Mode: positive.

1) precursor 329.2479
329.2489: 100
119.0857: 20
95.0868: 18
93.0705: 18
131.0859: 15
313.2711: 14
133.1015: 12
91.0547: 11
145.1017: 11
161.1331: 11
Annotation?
The ion is C22H33O2+. RT 590 s.

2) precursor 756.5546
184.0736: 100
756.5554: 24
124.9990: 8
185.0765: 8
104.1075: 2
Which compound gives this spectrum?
C42H79NO8P+; most likely C42H78NO8P as [M+H]+. No structure assigned. RT 608 s.

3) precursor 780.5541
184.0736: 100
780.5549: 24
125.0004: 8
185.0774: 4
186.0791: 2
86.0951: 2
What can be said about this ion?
Level 3: PC 36:5 | C44H78NO8P | [M+H]+. Sum composition; the individual chains are not resolved. RT 592 s.

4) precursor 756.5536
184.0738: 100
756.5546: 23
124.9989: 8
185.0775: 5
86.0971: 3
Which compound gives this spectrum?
[M+H]+ of PC 34:3, C42H78NO8P (rule-based lipid annotation). Sum composition; the individual chains are not resolved. RT 605 s.

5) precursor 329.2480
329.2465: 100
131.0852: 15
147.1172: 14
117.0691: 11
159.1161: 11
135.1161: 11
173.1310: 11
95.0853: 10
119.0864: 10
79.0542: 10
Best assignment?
The ion is C22H33O2+. RT 593 s.

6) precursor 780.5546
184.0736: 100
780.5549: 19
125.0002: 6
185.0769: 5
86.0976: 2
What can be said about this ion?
PC 36:5, C44H78NO8P, [M+H]+; phosphatidylcholine by its class-specific fragments. Sum composition; the individual chains are not resolved. RT 590 s.

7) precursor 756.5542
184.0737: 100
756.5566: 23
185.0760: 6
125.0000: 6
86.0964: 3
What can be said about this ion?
C42H79NO8P+; most likely C42H78NO8P as [M+H]+. No structure assigned. Likely class: Glycerophospholipids. RT 606 s.

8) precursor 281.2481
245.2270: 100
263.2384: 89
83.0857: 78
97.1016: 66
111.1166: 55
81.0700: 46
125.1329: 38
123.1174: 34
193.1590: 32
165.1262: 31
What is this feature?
The ion is C18H33O2+. RT 600 s.

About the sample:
Source: Homo sapiens
Instrument: maXis 4G
Preparation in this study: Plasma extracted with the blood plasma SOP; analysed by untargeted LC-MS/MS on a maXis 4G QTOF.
Material: blood plasma
Clinical group: healthy
Title: Nobel twin study blood plasma
